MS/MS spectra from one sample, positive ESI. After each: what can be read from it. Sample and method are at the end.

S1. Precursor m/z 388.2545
> 87.0448 40
> 89.0604 999 = C4H9O2+ (piece *CCOCCO)
> 131.0705 16
> 133.0862 678 = C6H13O3+ (piece *CCOCCOCCO)
> 177.1124 174 = C8H17O4+ (piece *CCOCCOCCOCCO)
> 221.1382 30
> 239.1486 15
> 283.1754 29
> 327.2023 29
> 335.1125 14
> 353.1232 13
> 371.2281 239 = C16H35O9+ loss of NH3
Identity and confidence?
C16H34O9, seen as [M+NH4]+; assigned to Octaethylene glycol, OCCOCCOCCOCCOCCOCCOCCOCCO. Class: Organooxygen compounds. Estimated probability 0.91. RT 176 s.
Chance of each structure for C16H34O9 [M+NH4]+: 0.91 Octaethylene glycol, OCCOCCOCCOCCOCCOCCOCCOCCO; 0.09 none of these

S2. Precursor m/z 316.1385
> 175.0761 183 = C11H11O2+
> 179.0700 168 = C10H11O3+
> 189.0915 166 = C12H13O2+
> 193.0858 297 = C11H13O3+
> 207.1027 205 = C12H15O3+
> 217.0867 213 = C13H13O3+ loss of CH9NO4
> 217.1223 286
> 221.0809 208 = C12H13O4+ loss of C2H9NO3
> 235.0973 361 = C13H15O4+ loss of CH7NO3
> 235.1329 261
> 239.0920 177 = C12H15O5+ loss of C2H7NO2
> 253.1079 348 = C13H17O5+ loss of CH5NO2
> 263.0924 371 = C14H15O5+ loss of 2 H2O + NH3
> 263.1279 488
> 281.1028 999 = C14H17O6+ loss of H2O + NH3
> 281.1387 414
> 299.1134 558 = C14H19O7+ loss of NH3
> 299.1499 173
What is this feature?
C14H22NO7+; most likely C14H18O7 as [M+NH4]+. No structure assigned. Estimated probability 0.97. RT 180 s.

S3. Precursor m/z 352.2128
> 91.0549 86 = C7H7+
> 97.0291 12
> 99.0446 12
> 116.0713 12
> 117.0702 13
> 118.0653 13
> 132.0658 95 = C5H10NO3+
> 147.0805 12
> 153.0550 13
> 173.0967 12
> 242.1542 22
> 260.1647 26
> 280.1701 14
> 298.1798 15
> 316.1920 57 = C19H26NO3+ loss of 2 H2O
> 317.1038 12
> 334.2017 999 = C19H28NO4+ loss of H2O
> 352.2130 312 = precursor
What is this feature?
C19H30NO5+; most likely C19H29NO5 as [M+H]+. No structure assigned. Estimated probability 0.95. RT 181 s.

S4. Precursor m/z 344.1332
> 189.0911 258 = C12H13O2+
> 203.1070 290 = C13H15O2+
> 217.0865 245 = C13H13O3+
> 231.1015 446 = C14H15O3+
> 235.0966 411 = C13H15O4+
> 245.1175 475
> 249.0755 383 = C13H13O5+ loss of C2H9NO3
> 249.1125 253 = C14H17O4+ loss of CH5NO4
> 263.0919 505 = C14H15O5+ loss of CH7NO3
> 263.1275 434
> 273.1125 364
> 281.1031 465 = C14H17O6+ loss of CH5NO2
> 291.0872 452 = C15H15O6+ loss of 2 H2O + NH3
> 291.1231 757
> 309.0970 999 = C15H17O7+ loss of H2O + NH3
> 309.1339 983
> 327.1078 498 = C15H19O8+ loss of NH3
> 327.1450 389
Best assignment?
C15H22NO8+; most likely C15H18O8 as [M+NH4]+. No structure assigned. Estimated probability 0.92. RT 183 s.

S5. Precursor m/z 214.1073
> 82.0659 50 = C5H8N+
> 84.0814 28
> 95.0499 28
> 122.0604 70 = C7H8NO+ loss of C3H8O3
> 124.0761 85 = C7H10NO+ loss of C3H6O3
> 126.0917 244 = C7H12NO+ loss of C3H4O3
> 136.0759 76 = C8H10NO+ loss of C2H6O3
> 138.0917 71 = C8H12NO+ loss of C2H4O3
> 140.0707 72 = C7H10NO2+ loss of C3H6O2
> 150.0553 39
> 150.1281 32
> 154.0864 999 = C8H12NO2+ loss of C2H4O2
> 164.0708 128 = C9H10NO2+ loss of CH6O2
> 178.1233 47
> 182.0815 139 = C9H12NO3+ loss of CH4O
> 196.0958 77
> 196.1338 42
> 214.1082 222 = precursor
Identity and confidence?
Ion formula C10H16NO4+; adduct and structure open. Estimated probability 1.00. RT 184 s.

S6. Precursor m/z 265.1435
> 105.0705 518 = C8H9+
> 119.0860 623 = C9H11+
> 121.0652 410 = C8H9O+
> 131.0859 405 = C10H11+
> 135.0808 866 = C9H11O+
> 147.0809 460 = C10H11O+
> 159.0807 471 = C11H11O+
> 159.1171 563 = C12H15+
> 161.0963 546 = C11H13O+
> 165.0915 439 = C10H13O2+
> 175.0757 999 = C11H11O2+ loss of C4H10O2
> 175.1120 610 = C12H15O+ loss of C3H6O3
> 187.1121 656 = C13H15O+ loss of C2H6O3
> 201.1277 571 = C14H17O+ loss of CH2O2 + H2O
> 203.1070 651 = C13H15O2+ loss of C2H6O2
> 229.1226 463 = C15H17O2+ loss of 2 H2O
> 247.1351 695 = C15H19O3+ loss of H2O
> 265.1459 952 = precursor
Best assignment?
Ion formula C15H21O4+; adduct and structure open. Estimated probability 1.00. RT 185 s.

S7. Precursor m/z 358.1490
> 89.0604 437 = C4H9O2+
> 103.0759 451 = C5H11O2+
> 133.0863 282 = C6H13O3+
> 217.0865 286 = C13H13O3+
> 231.1024 282 = C14H15O3+
> 235.0966 260 = C13H15O4+
> 245.0811 214 = C14H13O4+
> 249.1126 272 = C14H17O4+
> 259.0973 316 = C15H15O4+ loss of CH9NO4
> 263.0921 365 = C14H15O5+ loss of C2H9NO3
> 277.1080 568 = C15H17O5+ loss of CH7NO3
> 295.1187 351 = C15H19O6+ loss of CH5NO2
> 305.1028 516 = C16H17O6+ loss of 2 H2O + NH3
> 305.1393 336
> 323.0767 218
> 323.1133 999 = C16H19O7+ loss of H2O + NH3
> 323.1502 314
> 341.1240 462 = C16H21O8+ loss of NH3
Annotation?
C16H24NO8+; most likely C16H20O8 as [M+NH4]+. No structure assigned. Estimated probability 0.96. RT 185 s.

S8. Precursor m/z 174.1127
> 86.0971 122 = C5H12N+ loss of C3H4O3
> 95.0858 42 = C7H11+ loss of CH5NO3
> 96.0534 45
> 112.1126 364 = C7H14N+ loss of CH2O3
> 114.0557 40 = C5H8NO2+ loss of C3H8O
> 114.0919 533 = C6H12NO+ loss of C2H4O2
> 114.1287 55
> 128.0796 47
> 128.1072 41 = C7H14NO+ loss of CH2O2
> 130.1230 778 = C7H16NO+ loss of CO2
> 130.9668 86
> 132.1022 332 = C6H14NO2+ loss of C2H2O
> 142.0871 32 = C7H12NO2+ loss of CH4O
> 146.0605 83
> 148.9773 43
> 174.1131 999 = precursor
Which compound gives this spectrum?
Ion formula C8H16NO3+; adduct and structure open. May be an in-source fragment. Estimated probability 1.00. RT 189 s.

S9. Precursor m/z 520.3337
> 85.0289 13
> 87.0447 94 = C4H7O2+
> 89.0604 999 = C4H9O2+ (piece *CCOCCO)
> 99.0443 15
> 107.0497 13
> 109.0651 15
> 131.0708 36 = C6H11O3+
> 133.0862 707 = C6H13O3+ (piece *CCOCCOCCO)
> 153.0551 13
> 175.0975 18 = C8H15O4+
> 177.1125 173 = C8H17O4+ (piece *CCOCCOCCOCCO)
> 199.0607 12
> 221.1391 31 = C10H21O5+ (piece *CCOCCOCCOCCOCCO)
> 329.0690 12
> 415.2571 14
> 459.2823 17
> 466.3456 12
> 503.3069 121 = C22H47O12+ loss of NH3
Identity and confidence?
[M+NH4]+ of undecaethylene glycol (C22H46O12); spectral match. OCCOCCOCCOCCOCCOCCOCCOCCOCCOCCOCCO. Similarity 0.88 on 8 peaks. RT 191 s.

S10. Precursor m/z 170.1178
> 79.0550 454 = C6H7+ loss of C3H9NO2
> 81.0706 172 = C6H9+ loss of C3H7NO2
> 83.0863 588 = C6H11+ loss of C3H5NO2
> 86.0608 127 = C4H8NO+ loss of C5H8O
> 93.0706 200 = C7H9+ loss of C2H7NO2
> 97.1018 999 = C7H13+ loss of C2H3NO2
> 100.0763 54 = C5H10NO+ loss of C4H6O
> 100.1126 132 = C6H14N+ loss of C3H2O2
> 107.0861 894 = C8H11+ loss of CH5NO2
> 109.1018 94 = C8H13+ loss of CH3NO2
> 111.0811 52 = C7H11O+ loss of C2H5NO
> 124.1125 487 = C8H14N+ loss of CH2O2
> 125.0965 893 = C8H13O+ loss of CH3NO
> 135.0807 380 = C9H11O+ loss of H2O + NH3
> 142.1229 303 = C8H16NO+ loss of CO
> 152.1070 134 = C9H14NO+ loss of H2O
> 153.0914 152 = C9H13O2+ loss of NH3
> 170.1178 509 = precursor
What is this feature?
Ion formula C9H16NO2+; adduct and structure open. Estimated probability 1.00. RT 191 s.
Chance of each structure for C9H17NO3 [M+H-H2O]+: 0.10 9-amino-9-oxononanoic acid, NC(=O)CCCCCCCC(=O)O; 0.90 none of these

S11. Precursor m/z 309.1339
> 175.0752 154 = C11H11O2+
> 185.0963 147 = C13H13O+
> 189.0907 209
> 192.1022 250
> 203.0704 157 = C12H11O3+
> 203.1067 192 = C13H15O2+
> 217.0857 212 = C13H13O3+ loss of C3H8O3
> 217.1226 137 = C14H17O2+ loss of C2H4O4
> 231.1012 232
> 234.0868 198
> 245.0806 211 = C14H13O4+ loss of C2H8O2
> 245.1175 221 = C15H17O3+ loss of CH2O2 + H2O
> 249.0745 145
> 263.1273 135
> 273.1132 192 = C16H17O4+ loss of 2 H2O
> 291.0881 189
> 291.1255 301 = C16H19O5+ loss of H2O
> 309.1330 999 = precursor
What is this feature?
C16H21O6+; most likely C16H20O6 as [M+H]+. No structure assigned. Estimated probability 0.93. RT 193 s.
Chance of each structure for C16H20O6 [M+H]+: 0.12 Cornexistin, CC=C1CC2=C(C(=O)OC2=O)C(CCC)C(O)C(=O)CC1O; 0.88 none of these

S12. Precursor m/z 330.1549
> 189.0907 224
> 203.1073 235 = C13H15O2+
> 207.1017 259 = C12H15O3+
> 217.0866 241 = C13H13O3+
> 231.1020 293 = C14H15O3+ loss of CH9NO4
> 235.0965 311 = C13H15O4+ loss of C2H9NO3
> 249.1123 469 = C14H17O4+ loss of CH7NO3
> 253.1072 180 = C13H17O5+ loss of C2H7NO2
> 259.0970 173 = C15H15O4+ loss of H9NO3
> 267.1233 387 = C14H19O5+ loss of CH5NO2
> 277.1079 605 = C15H17O5+ loss of 2 H2O + NH3
> 277.1439 245
> 281.1026 176 = C14H17O6+ loss of CH7NO
> 295.0823 264
> 295.1182 999 = C15H19O6+ loss of H2O + NH3
> 295.1537 226
> 313.0919 167
> 313.1287 461 = C15H21O7+ loss of NH3
What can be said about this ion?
C15H24NO7+; most likely C15H20O7 as [M+NH4]+. No structure assigned. Estimated probability 0.97. RT 193 s.

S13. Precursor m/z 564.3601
> 87.0446 85 = C4H7O2+
> 89.0604 999 = C4H9O2+ (piece *CCOCCO)
> 117.0915 16 = C6H13O2+
> 131.0710 39 = C6H11O3+
> 133.0862 672 = C6H13O3+ (piece *CCOCCOCCO)
> 163.0254 14
> 175.0972 24 = C8H15O4+
> 177.1125 190 = C8H17O4+ (piece *CCOCCOCCOCCO)
> 221.1402 24 = C10H21O5+ (piece *CCOCCOCCOCCOCCO)
> 228.7860 13
> 283.1774 19
> 491.2209 14
> 547.3332 84 = C24H51O13+ loss of NH3
> 564.3578 21 = precursor
Which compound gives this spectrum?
C24H50O13, seen as [M+NH4]+. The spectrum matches dodecaethylene glycol, OCCOCCOCCOCCOCCOCCOCCOCCOCCOCCOCCOCCO (MSI level 2). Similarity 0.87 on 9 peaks. RT 194 s.

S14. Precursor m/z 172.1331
> 81.0706 62 = C6H9+ loss of C3H9NO2
> 83.0863 50 = C6H11+ loss of C3H7NO2
> 85.0655 26
> 89.9405 22
> 91.0549 37
> 93.0705 29
> 95.0861 73 = C7H11+ loss of C2H7NO2
> 107.0861 13
> 107.9508 26
> 109.1017 999 = C8H13+ loss of CH5NO2
> 111.0809 37
> 119.0859 78 = C9H11+ loss of 2 H2O + NH3
> 125.9614 14
> 130.9667 71
> 137.0963 52 = C9H13O+ loss of H2O + NH3
> 148.9772 73
> 155.1068 168 = C9H15O2+ loss of NH3
> 172.1333 23 = precursor
Best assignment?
C9H18NO2+; most likely C9H14O2 as [M+NH4]+. No structure assigned. Estimated probability 0.83. RT 194 s.

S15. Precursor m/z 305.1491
> 84.0451 199 = C4H6NO+
> 84.0815 125 = C5H10N+
> 109.0651 28
> 116.0710 42 = C5H10NO2+
> 120.0812 441 = C8H10N+
> 132.0844 341
> 144.0658 999 = C6H10NO3+
> 158.0605 56 = C10H8NO+
> 185.0961 29
> 186.0764 80 = C8H12NO4+
> 186.0920 178 = C12H12NO+
> 245.1313 73
> 259.0980 26
> 273.1236 54 = C15H17N2O3+ loss of CH4O
> 287.0573 26
> 287.0967 39
> 287.1333 50
> 305.1488 539 = precursor
Annotation?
Ion formula C16H21N2O4+; adduct and structure open. Class: Carboxylic acids and derivatives. Estimated probability 0.96. RT 194 s.

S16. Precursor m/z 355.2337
> 81.0706 386 = C6H9+
> 87.0447 299 = C4H7O2+
> 89.0604 999 = C4H9O2+
> 99.0811 779 = C6H11O+
> 133.0862 712 = C6H13O3+
> 143.1068 484 = C8H15O2+
> 151.0971 139 = C6H15O4+
> 187.1333 161 = C10H19O3+
> 217.0860 156
> 231.1021 125
> 245.1177 149
> 259.0969 150
> 273.1131 132
> 277.1085 140
> 291.1240 148
> 319.1194 128
> 337.1281 120
> 355.2325 234 = precursor
What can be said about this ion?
C16H35O8+; most likely C16H34O8 as [M+H]+. No structure assigned. Estimated probability 0.94. RT 196 s.

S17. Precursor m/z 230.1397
> 97.0654 272 = C6H9O+
> 99.0447 513 = C5H7O2+
> 107.0860 43 = C8H11+
> 109.0652 15
> 112.1126 36
> 121.1018 27
> 130.1230 47
> 131.0858 18
> 135.0807 64 = C9H11O+ loss of C2H9NO3
> 149.0964 181 = C10H13O+ loss of CH7NO3
> 167.1071 28
> 170.0815 13
> 174.1127 123 = C8H16NO3+ loss of C3H4O
> 177.0913 308 = C11H13O2+ loss of 2 H2O + NH3
> 195.1019 999 = C11H15O3+ loss of H2O + NH3
> 212.0738 24
> 213.1124 544 = C11H17O4+ loss of NH3
> 230.1397 150 = precursor
Which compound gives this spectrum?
C11H20NO4+; most likely C11H16O4 as [M+NH4]+. No structure assigned. Class: Lactones. Estimated probability 0.99. RT 196 s.
Chance of each structure for C11H16O4 [M+NH4]+: 0.44 1-(2-methyl-5-oxooxolan-2-yl)hexane-2,5-dione, CC(=O)CCC(=O)CC1(C)CCC(=O)O1; 0.14 5-(3-oxobutyl)-5-(2-oxopropyl)oxolan-2-one, CC(=O)CCC1(CC(C)=O)CCC(=O)O1; 0.05 C=C1CC(C(C)=O)C(C)(CCC(=O)O)O1; 0.04 4-[(2-methyl-5-oxooxolan-2-yl)methyl]pent-4-enoic acid, C=C(CCC(=O)O)CC1(C)CCC(=O)O1; 0.33 none of these

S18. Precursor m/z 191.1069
> 79.0550 100 = C6H7+
> 81.0706 301 = C6H9+
> 91.0550 77 = C7H7+
> 93.0708 54 = C7H9+ loss of C5H6O2
> 105.0704 110 = C8H9+ loss of C4H6O2
> 107.0861 213 = C8H11+ loss of C4H4O2
> 109.0653 211 = C7H9O+ loss of C5H6O
> 117.0705 49 = C9H9+ loss of C3H6O2
> 119.0857 58 = C9H11+ loss of C3H4O2
> 121.1015 67 = C9H13+ loss of C3H2O2
> 127.0757 223 = C7H11O2+ loss of C5H4
> 131.0859 328 = C10H11+ loss of C2H4O2
> 145.1015 240 = C11H13+ loss of CH2O2
> 149.0964 999 = C10H13O+ loss of C2H2O
> 163.0759 50 = C10H11O2+ loss of C2H4
> 163.1120 126 = C11H15O+ loss of CO
> 173.0964 320 = C12H13O+ loss of H2O
> 191.1069 732 = precursor
Best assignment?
Ion formula C12H15O2+; adduct and structure open. Estimated probability 1.00. RT 196 s.

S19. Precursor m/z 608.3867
> 87.0449 145 = C4H7O2+
> 89.0604 999 = C4H9O2+
> 107.0702 25
> 117.0915 28 = C6H13O2+
> 118.0996 23
> 127.0394 25
> 128.1136 27
> 131.0705 39
> 133.0864 558 = C6H13O3+
> 149.0604 26
> 157.9517 27
> 175.0968 51
> 177.1123 167 = C8H17O4+
> 209.0460 29
> 221.1381 32 = C10H21O5+
> 536.8185 29
> 584.1140 26
> 591.3591 62
What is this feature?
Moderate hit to HO-PEG13-OH, OCCOCCOCCOCCOCCOCCOCCOCCOCCOCCOCCOCCOCCO; C26H54O14 as [M+NH4]+. The formula is firmer than the structure. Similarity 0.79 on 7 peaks. RT 197 s.

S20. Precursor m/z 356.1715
> 114.0918 653
> 127.0758 354 = C7H11O2+
> 215.1071 306 = C14H15O2+
> 229.1220 253 = C15H17O2+
> 233.1175 322 = C14H17O3+
> 243.1019 239 = C15H15O3+
> 257.1184 275 = C16H17O3+ loss of CH9NO4
> 261.1125 321 = C15H17O4+ loss of C2H9NO3
> 275.0923 249 = C15H15O5+ loss of C2H11NO2
> 275.1283 480 = C16H19O4+ loss of CH7NO3
> 293.1024 338 = C15H17O6+ loss of C2H9NO
> 293.1389 284 = C16H21O5+ loss of CH5NO2
> 303.0870 218
> 303.1237 581 = C17H19O5+ loss of 2 H2O + NH3
> 321.0974 556
> 321.1340 999 = C17H21O6+ loss of H2O + NH3
> 339.1077 402
> 339.1446 670 = C17H23O7+ loss of NH3
Annotation?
Ion formula C17H26NO7+; adduct and structure open. Estimated probability 1.00. RT 198 s.

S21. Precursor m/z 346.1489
> 99.0446 672 = C5H7O2+
> 163.0755 268 = C10H11O2+
> 167.0705 265 = C9H11O3+
> 177.0915 316 = C11H13O2+
> 205.0865 352 = C12H13O3+
> 233.0815 304 = C13H13O4+
> 233.1174 275 = C14H17O3+
> 251.0916 381 = C13H15O5+ loss of C2H9NO3
> 265.1081 522 = C14H17O5+ loss of CH7NO3
> 269.1026 281 = C13H17O6+ loss of C2H7NO2
> 279.0870 327 = C14H15O6+ loss of CH9NO2
> 283.1182 332 = C14H19O6+ loss of CH5NO2
> 293.1025 441 = C15H17O6+ loss of 2 H2O + NH3
> 293.1388 454
> 297.0974 302 = C14H17O7+ loss of CH7NO
> 311.1130 999 = C15H19O7+ loss of H2O + NH3
> 311.1496 519
> 329.1231 336 = C15H21O8+ loss of NH3
Identity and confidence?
C15H24NO8+; most likely C15H20O8 as [M+NH4]+. No structure assigned. Estimated probability 0.97. RT 199 s.

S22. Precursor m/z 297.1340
> 145.1014 494 = C11H13+
> 159.0811 481 = C11H11O+
> 163.0759 559 = C10H11O2+
> 173.0966 644 = C12H13O+
> 177.0909 703 = C11H13O2+
> 191.0704 520 = C11H11O3+
> 191.1069 726 = C12H15O2+
> 205.0847 460
> 205.1225 479 = C13H17O2+ loss of C2H4O4
> 219.0650 481 = C12H11O4+ loss of C3H10O2
> 219.1012 809
> 233.0932 873
> 233.1189 902 = C14H17O3+ loss of CH2O2 + H2O
> 237.0751 461
> 251.1277 492 = C14H19O4+ loss of CH2O2
> 261.1136 741 = C15H17O4+ loss of 2 H2O
> 279.1245 999 = C15H19O5+ loss of H2O
> 297.1359 817 = precursor
What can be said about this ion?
C15H21O6+; most likely C15H20O6 as [M+H]+. No structure assigned. Estimated probability 0.95. RT 201 s.

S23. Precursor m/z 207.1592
> 81.0705 48 = C6H9+
> 85.0291 57 = C4H5O2+
> 91.0549 42 = C7H7+
> 99.0811 61 = C6H11O+
> 105.0704 50 = C8H9+
> 107.0863 37
> 115.0760 36
> 117.0915 281 = C6H13O2+ loss of C4H10O2
> 119.0859 60 = C9H11+ loss of CH12O4
> 123.1171 48 = C9H15+ loss of CH8O4
> 131.1070 999 = C7H15O2+ loss of C3H8O2
> 147.0441 50
> 147.0806 46
> 147.1172 42
> 149.0963 41
> 161.0960 60
> 189.0915 38
> 189.1283 41
Best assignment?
C10H23O4+; most likely C10H22O4 as [M+H]+. No structure assigned. Class: Organooxygen compounds. Estimated probability 0.96. RT 202 s.

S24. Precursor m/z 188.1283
> 79.0550 32
> 83.0863 650 = C6H11+
> 86.0971 101 = C5H12N+
> 93.0705 64 = C7H9+ loss of C2H9NO3
> 95.0862 53 = C7H11+ loss of C2H7NO3
> 110.0969 81 = C7H12N+ loss of C2H6O3
> 111.0810 691 = C7H11O+ loss of C2H7NO2
> 121.0653 59 = C8H9O+ loss of CH9NO2
> 125.0966 38
> 128.1074 343 = C7H14NO+ loss of C2H4O2
> 129.0914 43 = C7H13O2+ loss of C2H5NO
> 138.0917 210 = C8H12NO+ loss of CH6O2
> 139.0757 999 = C8H11O2+ loss of CH7NO
> 143.1069 60 = C8H15O2+ loss of CH3NO
> 156.1022 969 = C8H14NO2+ loss of CH4O
> 157.0863 214 = C8H13O3+ loss of CH5N
> 171.1023 30
> 174.1128 335 = C8H16NO3+ loss of CH2
Annotation?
C9H18NO3+; most likely C9H17NO3 as [M+H]+. No structure assigned. Class: Fatty Acyls. Estimated probability 0.93. RT 204 s.
Chance of each structure for C9H17NO3 [M+H]+: 0.35 methyl 8-amino-8-oxooctanoate, COC(=O)CCCCCCC(N)=O; 0.04 9-amino-9-oxononanoic acid, NC(=O)CCCCCCCC(=O)O; 0.61 none of these

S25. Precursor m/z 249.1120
> 129.0702 86 = C10H9+
> 131.0859 139 = C10H11+
> 143.0858 71 = C11H11+
> 145.0652 45 = C10H9O+
> 157.0653 58 = C11H9O+ loss of C3H8O3
> 159.0807 243 = C11H11O+ loss of C3H6O3
> 161.0963 137 = C11H13O+ loss of C3H4O3
> 171.0805 66 = C12H11O+ loss of C2H6O3
> 175.0750 61
> 175.0870 104
> 187.0757 179 = C12H11O2+ loss of C2H6O2
> 189.0912 159 = C12H13O2+ loss of C2H4O2
> 203.0679 44
> 203.1067 68 = C13H15O2+ loss of CH2O2
> 204.0786 93 = C12H12O3+•
> 221.1163 43
> 231.1011 119
> 249.1121 999 = precursor
Best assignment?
Ion formula C14H17O4+; adduct and structure open. Estimated probability 1.00. RT 204 s.

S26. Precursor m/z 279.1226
> 145.1018 211 = C11H13+
> 159.0805 192 = C11H11O+
> 173.0965 339 = C12H13O+
> 177.0910 191 = C11H13O2+
> 187.0757 246 = C12H11O2+ loss of C3H8O3
> 187.1121 244 = C13H15O+ loss of C2H4O4
> 191.0704 204 = C11H11O3+ loss of C4H8O2
> 191.1066 229 = C12H15O2+ loss of C3H4O3
> 201.0912 194 = C13H13O2+ loss of C2H6O3
> 205.0856 174
> 205.1227 244 = C13H17O2+ loss of C2H2O3
> 215.1069 322 = C14H15O2+ loss of CH2O2 + H2O
> 219.0647 220
> 219.1010 366
> 233.1173 425 = C14H17O3+ loss of CH2O2
> 261.1136 404 = C15H17O4+ loss of H2O
> 265.0460 209
> 279.1236 999 = precursor
Which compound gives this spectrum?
Ion formula C15H19O5+; adduct and structure open. Estimated probability 1.00. RT 205 s.

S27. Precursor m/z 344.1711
> 175.0756 235 = C11H11O2+
> 189.0915 299 = C12H13O2+
> 203.1070 365 = C13H15O2+
> 221.1177 266 = C13H17O3+
> 231.1019 390 = C14H15O3+
> 235.0965 232 = C13H15O4+
> 245.1178 377 = C15H17O3+ loss of CH9NO4
> 249.0764 330 = C13H13O5+ loss of C3H13NO2
> 249.1131 498 = C14H17O4+ loss of C2H9NO3
> 263.1286 535 = C15H19O4+ loss of CH7NO3
> 277.1081 370 = C15H17O5+ loss of CH9NO2
> 281.1030 294 = C14H17O6+ loss of C2H9NO
> 281.1393 302 = C15H21O5+ loss of CH5NO2
> 291.1234 700 = C16H19O5+ loss of 2 H2O + NH3
> 309.0978 429
> 309.1341 999 = C16H21O6+ loss of H2O + NH3
> 327.1079 297
> 327.1445 412 = C16H23O7+ loss of NH3
What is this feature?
C16H26NO7+; most likely C16H22O7 as [M+NH4]+. No structure assigned. Estimated probability 0.99. RT 206 s.

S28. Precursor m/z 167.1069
> 79.0550 145 = C6H7+ loss of C4H8O2
> 81.0706 91 = C6H9+ loss of C4H6O2
> 84.9604 210
> 91.0549 42 = C7H7+ loss of C3H8O2
> 93.0705 152 = C7H9+ loss of C3H6O2
> 95.0862 34
> 97.0654 21
> 102.9709 25
> 105.0704 112 = C8H9+ loss of C2H6O2
> 107.0861 999 = C8H11+ loss of C2H4O2
> 109.0653 245 = C7H9O+ loss of C3H6O
> 121.1016 290 = C9H13+ loss of CH2O2
> 123.0809 19
> 125.0965 15
> 131.0858 69 = C10H11+ loss of 2 H2O
> 139.1120 41 = C9H15O+ loss of CO
> 149.0964 466 = C10H13O+ loss of H2O
> 167.1069 255 = precursor
Annotation?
Ion formula C10H15O2+; adduct and structure open. Estimated probability 1.00. RT 207 s.

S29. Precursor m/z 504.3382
> 81.0706 155 = C6H9+
> 83.0865 38
> 87.0447 185 = C4H7O2+
> 89.0604 999 = C4H9O2+
> 99.0811 315 = C6H11O+
> 131.0705 43 = C6H11O3+
> 133.0862 872 = C6H13O3+
> 143.1069 240 = C8H15O2+
> 151.0967 71 = C6H15O4+
> 177.1125 136 = C8H17O4+
> 187.1332 125 = C10H19O3+
> 195.1228 51 = C8H19O5+
> 231.1595 79 = C12H23O4+
> 239.1492 50 = C10H23O6+
> 249.1695 37
> 293.1967 34
> 337.2223 37
> 487.3121 355 = C22H47O11+ loss of NH3
What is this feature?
C22H50NO11+; most likely C22H46O11 as [M+NH4]+. No structure assigned. Class: Organooxygen compounds. Estimated probability 1.00. RT 208 s.

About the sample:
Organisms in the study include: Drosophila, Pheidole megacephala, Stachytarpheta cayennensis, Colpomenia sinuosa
Instrument: Q Exactive
Sample metadata: latitude and longitude as deposited: 21.63 N, 158.04 W; material: seawater dissolved organic matter; method: C18 reverse phase, positive mode, Q Exactive; extract: methanol (100%)
Data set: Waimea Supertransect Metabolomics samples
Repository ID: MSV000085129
